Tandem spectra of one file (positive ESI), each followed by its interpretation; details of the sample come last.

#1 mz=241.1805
223.1697 <1.00> <C14H23O2+ (loss of H2O)>; 205.1595 <0.35> <C14H21O+ (loss of 2 H2O)>; 107.0859 <0.28> <C8H11+>; 71.0495 <0.27> <C4H7O+>; 177.9803 <0.27>; 159.9694 <0.26>; 114.1282 <0.22>; 125.0967 <0.19> <C8H13O+>;
137.0970 <0.18> <C9H13O+>; 109.1016 <0.18> <C8H13+>; 224.1733 <0.17>; 95.0857 <0.17> <C7H11+>; 81.0702 <0.15> <C6H9+>; 131.9747 <0.13>; 121.1017 <0.13> <C9H13+>; 93.0701 <0.10> <C7H9+>;
165.0914 <0.10>; 187.1488 <0.10> <C14H19+ (loss of 3 H2O)>; 161.1328 <0.10> <C12H17+ (loss of C2H8O3)>; 177.1644 <0.09> <C13H21+ (loss of CH2O2 + H2O)>; 135.1175 <0.08> <C10H15+>; 156.1388 <0.07>; 163.1119 <0.07> <C11H15O+ (loss of C3H10O2)>; 160.9648 <0.07>;
133.1018 <0.07>; 119.0863 <0.07> <C9H11+>; 145.1017 <0.05> <C11H13+ (loss of C3H12O3)>; 160.1336 <0.04>; 147.1176 <0.04>; 72.0812 <0.04>; 206.1625 <0.04>; 115.9797 <0.03>;
241.1793 <0.03> <precursor>; 149.9856 <0.03>; 105.0704 <0.03>; 163.1482 <0.03>
Result: The ion is C14H25O3+. RT 3.2 min.

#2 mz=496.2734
126.0225 <1.00> <C2H8NO3S+>; 184.0741 <0.11> <C9H12O4+•>; 335.2376 <0.11> <C24H31O+>; 159.1172 <0.07> <C12H15+>; 104.1072 <0.07> <C5H14NO+>; 353.2481 <0.07> <C24H33O2+>; 460.2525 <0.04> <C26H38NO4S+ (loss of 2 H2O)>; 208.0645 <0.04>;
161.1328 <0.04>; 95.0857 <0.04>; 147.1174 <0.04>; 478.2633 <0.04>; 145.1017 <0.03>; 317.2268 <0.03>; 85.0650 <0.03>; 480.2790 <0.03>;
175.1124 <0.03>; 157.1014 <0.03>; 337.2534 <0.03>; 108.0117 <0.03>; 336.2409 <0.03>; 371.2586 <0.03>; 81.0702 <0.03>; 105.0702 <0.03>;
177.1281 <0.03>; 173.1331 <0.03>; 211.1487 <0.02>; 496.2733 <0.02> <precursor>; 355.2645 <0.02>; 199.1491 <0.02>; 133.1017 <0.02>; 462.2688 <0.02>;
121.1015 <0.02>; 107.0858 <0.02>; 185.1332 <0.02>; 197.1335 <0.02>
Result: The ion is C26H42NO6S+. Class: Steroids and steroid derivatives. RT 3.3 min.

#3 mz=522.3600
184.0740 <1.00> <C5H15NO4P+>; 104.1072 <0.51> <C5H14NO+>; 86.0966 <0.16> <C5H12N+>; 60.0813 <0.04> <C3H10N+>; 125.0003 <0.04> <C2H6O4P+>; 185.0773 <0.04>; 522.3576 <0.04> <precursor>; 105.1107 <0.03>
Result: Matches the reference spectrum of LPC 18:1: C26H52NO7P, ion [M+H]+. RT 2.4 min.

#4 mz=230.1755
212.1653 <1.00> <C12H22NO2+ (loss of H2O)>; 195.1391 <0.37> <C12H19O2+ (loss of H2O + NH3)>; 149.1330 <0.32> <C11H17+ (loss of CH7NO3)>; 166.1596 <0.29> <C11H20N+ (loss of CH2O2 + H2O)>; 121.1016 <0.17> <C9H13+>; 137.0969 <0.16> <C9H13O+ (loss of C3H11NO2)>; 177.1282 <0.14> <C12H17O+ (loss of 2 H2O + NH3)>; 83.0858 <0.13> <C6H11+>;
213.1687 <0.12>; 69.0703 <0.10> <C5H9+>; 166.0009 <0.09>; 167.1434 <0.09> <C11H19O+ (loss of CH5NO2)>; 72.0812 <0.08> <C4H10N+>; 159.1171 <0.08> <C12H15+ (loss of H9NO3)>; 111.0808 <0.08> <C7H11O+>; 93.0702 <0.08> <C7H9+>;
107.0857 <0.07> <C8H11+>; 67.0547 <0.06> <C5H7+>; 88.9528 <0.04>; 204.1025 <0.04>; 95.0858 <0.04> <C7H11+>; 109.1017 <0.04> <C8H13+>; 194.1551 <0.04> <C12H20NO+ (loss of 2 H2O)>; 79.0546 <0.03>;
165.9629 <0.03>; 150.1363 <0.03>; 184.1703 <0.03>; 213.1492 <0.03>; 135.1172 <0.03>; 174.1286 <0.03>; 81.0703 <0.03>; 196.1426 <0.03>;
71.0495 <0.03>; 119.0861 <0.02>; 57.0705 <0.02>; 118.9498 <0.02>
Result: Likely formula C12H23NO3 ([M+H]+, ion C12H24NO3+). Class: Fatty Acyls. RT 3.3 min.
Candidates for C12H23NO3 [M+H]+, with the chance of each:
  12-amino-12-oxododecanoic acid, NC(=O)CCCCCCCCCCC(=O)O (in silico), p=21%
  none of these, p=79%

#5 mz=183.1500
72.0812 <1.00> <C4H10N+>; 100.0759 <0.13> <C5H10NO+ (loss of C5H9N)>; 57.0705 <0.11> <C4H9+>; 156.1387 <0.09> <C9H18NO+ (loss of HCN)>; 73.0845 <0.05>; 113.9641 <0.03>
Result: The ion is C10H19N2O+. RT 2.8 min.

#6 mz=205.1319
205.1319 <1.00> <precursor>; 178.1208 <0.78> <C9H17NNaO+ (loss of HCN)>; 130.0505 <0.38>; 116.0534 <0.22>; 113.9641 <0.12>; 188.0713 <0.12>; 146.0607 <0.12>; 120.0812 <0.09> <C8H10N+ (loss of C2H8NNaO)>;
116.0710 <0.09>; 179.1246 <0.09>; 72.0812 <0.09> <C4H10N+>; 80.9481 <0.08>; 131.9749 <0.05>; 85.0286 <0.05>; 165.1140 <0.04>; 141.9792 <0.04>;
115.9644 <0.04>; 146.9824 <0.04>; 165.0661 <0.03>; 56.0500 <0.03>; 60.0450 <0.03>; 105.0701 <0.03>; 176.9723 <0.03>; 147.0811 <0.03>;
121.1017 <0.03>; 88.0218 <0.02>; 72.9376 <0.02>; 80.0966 <0.02>; 166.0981 <0.02>; 196.9991 <0.02>; 83.0857 <0.02>; 89.0888 <0.02>;
70.8870 <0.02>; 112.0421 <0.02>; 91.0545 <0.02>; 56.0065 <0.02>
Result: Likely formula C10H18N2O ([M+Na]+, ion C10H18N2NaO+). Another ion of the same compound would help confirm this. RT 2.8 min.

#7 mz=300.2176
85.0286 <1.00> <C4H5O2+>; 241.1438 <0.38> <C13H21O4+ (loss of C3H9N)>; 300.2174 <0.29> <precursor>; 282.2796 <0.27>; 112.0999 <0.25>; 139.1124 <0.22> <C9H15O+>; 157.1225 <0.17> <C9H17O2+>; 237.9088 <0.13>;
69.0703 <0.11> <C5H9+>; 95.0858 <0.10> <C7H11+>; 81.0702 <0.08> <C6H9+>; 56.0501 <0.04> <C3H6N+>; 254.9320 <0.04>; 70.0655 <0.04>; 123.1174 <0.03>; 102.0916 <0.03>;
60.0813 <0.03>; 97.1014 <0.03>; 109.1016 <0.03>; 283.2827 <0.03>; 255.9186 <0.03>; 93.0698 <0.03>; 236.9213 <0.02>; 208.9271 <0.02>;
84.9599 <0.02>; 71.0859 <0.02>; 131.8670 <0.02>
Result: CAR 9:1, C16H29NO4, [M+H]+; acylcarnitine by its class-specific fragments. RT 3.3 min.

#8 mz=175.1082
130.0505 <1.00> <C5H8NO3+ (loss of C2H7N)>; 86.0602 <0.27> <C4H8NO+ (loss of C3H7NO2)>; 72.0811 <0.22> <C4H10N+>; 175.1082 <0.17> <precursor>; 102.0552 <0.16> <C4H8NO2+ (loss of C3H7NO)>; 147.1133 <0.15> <C6H15N2O2+ (loss of CO)>; 130.0657 <0.13>; 88.0217 <0.10>;
131.0537 <0.07>; 56.0500 <0.06> <C3H6N+>; 125.0030 <0.05>; 58.0657 <0.04>; 146.1009 <0.02>; 128.9511 <0.02>
Result: The ion is C7H15N2O3+. RT 2.7 min.

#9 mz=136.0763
91.0544 <1.00> <C7H7+ (loss of CH3NO)>; 136.0763 <0.46> <precursor>; 71.0294 <0.32>; 72.0283 <0.31>; 110.0604 <0.27> <C6H8NO+ (loss of C2H2)>; 81.0702 <0.26> <C6H9+ (loss of C2HNO)>; 94.0654 <0.22> <C6H8N+ (loss of C2H2O)>; 120.0448 <0.19> <C7H6NO+ (loss of CH4)>;
95.0857 <0.17>; 109.0651 <0.14> <C7H9O+ (loss of HCN)>; 109.0763 <0.14>; 83.0377 <0.12>; 81.0335 <0.12> <C5H5O+ (loss of C3H5N)>; 118.0656 <0.11> <C8H8N+ (loss of H2O)>; 82.0654 <0.11> <C5H8N+ (loss of C3H2O)>; 96.0445 <0.11> <C5H6NO+ (loss of C3H4)>;
95.0606 <0.10>; 94.0121 <0.06>; 113.9641 <0.06>; 119.0494 <0.06> <C8H7O+ (loss of NH3)>; 67.0547 <0.05> <C5H7+ (loss of C3H3NO)>; 80.0346 <0.05>; 95.0438 <0.05>; 92.0577 <0.05>;
93.0700 <0.04> <C7H9+ (loss of HNCO)>; 131.9747 <0.04>; 97.0398 <0.04>; 95.0494 <0.04> <C6H7O+ (loss of C2H3N)>; 108.0811 <0.04>; 94.0401 <0.04>; 79.0546 <0.04>; 114.9712 <0.03>;
110.0715 <0.03>; 120.0813 <0.03>; 107.0857 <0.03>; 96.0684 <0.03>
Result: The ion is C8H10NO+. RT 2.3 min.

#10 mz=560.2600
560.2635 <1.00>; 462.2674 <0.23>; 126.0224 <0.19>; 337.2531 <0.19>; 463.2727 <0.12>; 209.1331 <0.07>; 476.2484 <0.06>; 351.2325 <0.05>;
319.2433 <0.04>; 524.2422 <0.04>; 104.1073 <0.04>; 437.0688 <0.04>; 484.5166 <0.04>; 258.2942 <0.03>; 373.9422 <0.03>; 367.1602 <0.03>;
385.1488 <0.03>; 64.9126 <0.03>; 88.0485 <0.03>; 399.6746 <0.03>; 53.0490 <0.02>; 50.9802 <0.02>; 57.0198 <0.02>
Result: Unknown. RT 3.5 min.

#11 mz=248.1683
231.1417 <1.00> <C12H23O2S+ (loss of NH3)>; 153.1278 <0.89> <C10H17O+ (loss of C2H9NOS)>; 135.1174 <0.74> <C10H15+>; 84.9599 <0.31>; 61.0112 <0.30> <C2H5S+>; 69.0703 <0.29> <C5H9+>; 143.9974 <0.21>; 171.1384 <0.20> <C10H19O2+ (loss of C2H7NS)>;
97.0650 <0.19> <C6H9O+>; 232.1451 <0.18>; 107.0858 <0.16> <C8H11+>; 95.0857 <0.14> <C7H11+>; 93.0701 <0.12> <C7H9+>; 81.0702 <0.11> <C6H9+>; 136.1209 <0.11>; 111.1171 <0.09> <C8H15+>;
125.9868 <0.09>; 83.0858 <0.08> <C6H11+>; 154.1309 <0.08>; 111.0808 <0.07> <C7H11O+>; 109.1016 <0.06> <C8H13+>; 143.0895 <0.06> <C8H15S+>; 124.0877 <0.06>; 57.0704 <0.05> <C4H9+>;
115.0758 <0.05> <C6H11O2+>; 167.0135 <0.04>; 57.0340 <0.04> <C3H5O+>; 102.9705 <0.04>; 248.1682 <0.04> <precursor>; 172.1417 <0.04>; 233.1371 <0.03>; 71.0495 <0.03>;
55.0548 <0.03>; 230.1391 <0.03>; 101.0600 <0.03>; 79.0545 <0.03>
Result: The ion is C12H26NO2S+. RT 3.5 min.

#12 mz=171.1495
171.1495 <1.00> <precursor>; 89.0711 <0.90> <C3H9N2O+ (loss of C6H10)>; 72.0447 <0.57> <C3H6NO+ (loss of C6H13N)>; 145.0977 <0.42>; 102.0552 <0.18>; 83.0857 <0.14> <C6H11+ (loss of C3H8N2O)>; 148.9774 <0.12>; 58.0657 <0.11> <C3H8N+>;
130.9670 <0.05>; 55.0548 <0.05> <C4H7+>; 150.0146 <0.05>; 88.9527 <0.04>; 149.9407 <0.04>; 99.0919 <0.04> <C5H11N2+ (loss of C4H8O)>; 90.0744 <0.03>; 125.9614 <0.03>;
122.0197 <0.03>; 86.0966 <0.03>; 153.0913 <0.02>; 89.9399 <0.02>; 70.0655 <0.02>; 56.0500 <0.02>; 107.9506 <0.02>; 130.0505 <0.02>;
148.0189 <0.02>; 131.9304 <0.02>
Result: Likely formula C9H18N2O ([M+H]+, ion C9H19N2O+). RT 2.7 min.
Candidates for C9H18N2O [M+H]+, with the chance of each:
  3-Cyclohexyl-1,1-dimethylurea, CN(C)C(=O)NC1CCCCC1, p=15%
  none of these, p=85%

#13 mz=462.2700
126.0224 <1.00> <C2H8NO3S+>; 337.2530 <0.44> <C24H33O+>; 462.2676 <0.34> <precursor>; 319.2425 <0.29> <C24H31+>; 208.0644 <0.24> <C7H14NO4S+>; 209.1331 <0.24> <C16H17+>; 227.1433 <0.22> <C16H19O+>; 159.1170 <0.18> <C12H15+>;
201.1645 <0.16> <C15H21+>; 338.2560 <0.15>; 227.1798 <0.14> <C17H23+>; 213.1644 <0.14> <C16H21+>; 199.1490 <0.14> <C15H19+>; 107.0858 <0.13> <C8H11+>; 81.0701 <0.13> <C6H9+>; 119.0859 <0.12> <C9H11+>;
215.1795 <0.11> <C16H23+>; 147.1171 <0.11> <C11H15+>; 161.1327 <0.11> <C12H17+>; 135.1173 <0.10> <C10H15+>; 185.1331 <0.09> <C14H17+>; 145.1016 <0.09> <C11H13+>; 133.1018 <0.09> <C10H13+>; 225.1639 <0.09> <C17H21+>;
95.0857 <0.09> <C7H11+>; 175.1487 <0.09> <C13H19+>; 241.1955 <0.09>; 211.1485 <0.08> <C16H19+>; 320.2460 <0.08>; 105.0703 <0.08> <C8H9+>; 173.1329 <0.08> <C13H17+>; 149.1331 <0.07> <C11H17+>;
121.1016 <0.07> <C9H13+>; 157.1014 <0.07> <C12H13+>; 229.1589 <0.07> <C16H21O+>; 131.0859 <0.07> <C10H11+>
Result: Level 3: related to the [M+H-2H2O]+ ion of (((7a,12b)-7,12-dihydroxy-24-oxocholan-24-yl)amino)ethanesulfonic acid, CC(CCC(=O)NCCS(=O)(=O)O)C1CCC2C3C(O)CC4CCCCC4(C)C3CC(O)C12C, with -H2 (-2.0157 Da). Ion formula C26H40NO4S+. The scaffold is a hypothesis. Co-elutes with scan 10, which gives this ion as a fragment: possibly formed in the source. RT 3.6 min.

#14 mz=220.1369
125.0966 <1.00> <C8H13O+ (loss of C2H9NOS)>; 203.1109 <0.93> <C10H19O2S+ (loss of NH3)>; 97.1014 <0.68> <C7H13+>; 143.1072 <0.29> <C8H15O2+ (loss of C2H7NS)>; 90.9768 <0.23>; 83.0857 <0.23> <C6H11+>; 61.0111 <0.22> <C2H5S+>; 157.9740 <0.13>;
204.1140 <0.13>; 55.0547 <0.11> <C4H7+>; 107.0858 <0.10> <C8H11+>; 111.9686 <0.09>; 139.9637 <0.09>; 126.0999 <0.08>; 115.0579 <0.07> <C6H11S+>; 69.0339 <0.06> <C4H5O+>;
67.0546 <0.06> <C5H7+>; 81.0702 <0.05> <C6H9+>; 69.0703 <0.04> <C5H9+>; 84.9599 <0.02>; 58.0657 <0.02>; 163.0754 <0.02>; 129.9795 <0.02>
Result: The ion is C10H22NO2S+. RT 2.7 min.

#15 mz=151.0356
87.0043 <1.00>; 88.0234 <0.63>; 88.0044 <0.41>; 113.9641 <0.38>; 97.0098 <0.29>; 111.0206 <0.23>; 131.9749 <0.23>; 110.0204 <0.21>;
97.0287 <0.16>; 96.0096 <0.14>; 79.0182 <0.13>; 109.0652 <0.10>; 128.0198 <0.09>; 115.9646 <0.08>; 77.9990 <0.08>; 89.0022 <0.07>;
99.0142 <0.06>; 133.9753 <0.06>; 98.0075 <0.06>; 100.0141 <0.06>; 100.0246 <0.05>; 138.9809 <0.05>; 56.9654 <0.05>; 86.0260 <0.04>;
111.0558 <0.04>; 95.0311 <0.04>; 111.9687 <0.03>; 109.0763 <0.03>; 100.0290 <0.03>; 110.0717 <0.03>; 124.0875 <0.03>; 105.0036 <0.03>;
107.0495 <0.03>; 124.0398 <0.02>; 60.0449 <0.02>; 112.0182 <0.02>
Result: Unassigned. RT 3.2 min.

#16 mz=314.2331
85.0287 <1.00> <C4H5O2+>; 314.2334 <0.45> <precursor>; 153.1280 <0.18> <C10H17O+>; 109.1016 <0.17> <C8H13+>; 60.0814 <0.13> <C3H10N+>; 193.1231 <0.12>; 255.1595 <0.10> <C14H23O4+ (loss of C3H9N)>; 81.0702 <0.09> <C6H9+>;
269.1905 <0.07>; 95.0858 <0.07> <C7H11+>; 135.1173 <0.05> <C10H15+>; 232.9287 <0.04>; 86.0321 <0.04>; 187.1128 <0.04>; 268.9122 <0.04>; 69.0703 <0.04>;
147.1174 <0.04>; 83.0857 <0.04>; 147.0812 <0.04>; 241.1959 <0.04>; 251.1800 <0.03>; 111.1171 <0.03>; 93.0702 <0.03>; 144.1026 <0.03>;
107.0859 <0.02>
Result: CAR 10:1, C17H31NO4, [M+H]+; acylcarnitine by its class-specific fragments. RT 3.5 min.

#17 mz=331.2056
210.1860 <1.00> <C13H24NO+>; 331.2056 <0.46> <precursor>; 268.1732 <0.25> <C15H26NOS+ (loss of CH5NO2)>; 314.1789 <0.17> <C16H28NO3S+ (loss of NH3)>; 81.0701 <0.16> <C6H9+>; 286.1841 <0.15> <C15H28NO2S+ (loss of CH3NO)>; 95.0857 <0.14> <C7H11+>; 251.1470 <0.13> <C15H23OS+ (loss of CH8N2O2)>;
57.0704 <0.11> <C4H9+>; 97.0109 <0.11> <C5H5S+>; 211.1895 <0.11>; 109.1016 <0.08> <C8H13+>; 71.0860 <0.07> <C5H11+>; 83.0858 <0.07> <C6H11+>; 69.0703 <0.07> <C5H9+>; 269.1768 <0.06>;
93.0702 <0.06> <C7H9+>; 67.0547 <0.06> <C5H7+>; 137.0425 <0.06> <C8H9S+>; 124.1127 <0.06> <C8H14N+>; 85.1014 <0.05> <C6H13+>; 118.0867 <0.05> <C5H12NO2+>; 123.1173 <0.05> <C9H15+>; 313.2743 <0.05>;
56.0500 <0.05> <C3H6N+>; 285.1996 <0.04> <C15H29N2OS+ (loss of CH2O2)>; 173.1333 <0.04> <C13H17+>; 76.0219 <0.03>; 107.0860 <0.02>; 87.0265 <0.02>
Result: Best ion formula, uncertain: C16H31N2O3S+. RT 3.1 min.

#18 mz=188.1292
76.0397 <1.00> <C2H6NO2+>; 102.0552 <0.88> <C4H8NO2+ (loss of C5H10O)>; 95.0858 <0.65> <C7H11+ (loss of C2H7NO3)>; 84.9599 <0.37>; 85.1015 <0.36> <C6H13+>; 88.9528 <0.35>; 86.0603 <0.31> <C4H8NO+>; 88.0217 <0.22>;
113.0964 <0.20> <C7H13O+ (loss of C2H5NO2)>; 166.9881 <0.20>; 130.0504 <0.19> <C5H8NO3+ (loss of C4H10)>; 58.0657 <0.19> <C3H8N+>; 166.0294 <0.16>; 166.9436 <0.16>; 121.9665 <0.13>; 72.0812 <0.13> <C4H10N+>;
165.9823 <0.13>; 56.0500 <0.13> <C3H6N+>; 116.0712 <0.13> <C5H10NO2+ (loss of C4H8O)>; 144.0665 <0.12> <C6H10NO3+ (loss of C3H8)>; 146.0607 <0.08>; 106.9635 <0.07>; 148.9773 <0.07>; 143.0820 <0.07>;
67.0547 <0.07> <C5H7+>; 143.9974 <0.07>; 148.0191 <0.06>; 130.0871 <0.06> <C6H12NO2+ (loss of C3H6O)>; 55.0549 <0.06> <C4H7+>; 96.0892 <0.05>; 100.0759 <0.05> <C5H10NO+ (loss of C4H8O2)>; 159.1130 <0.05>;
188.1293 <0.05> <precursor>; 153.0913 <0.05> <C9H13O2+ (loss of H2O + NH3)>; 170.1181 <0.05> <C9H16NO2+ (loss of H2O)>; 116.0532 <0.05>
Result: Likely formula C9H17NO3 ([M+H]+, ion C9H18NO3+). Class: Carboxylic acids and derivatives. RT 2.8 min.

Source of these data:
Sample origin: Mus musculus
Instrument: Q Exactive
Preparation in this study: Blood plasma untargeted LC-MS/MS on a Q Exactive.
Time: 10 weeks
Material: blood plasma
Study: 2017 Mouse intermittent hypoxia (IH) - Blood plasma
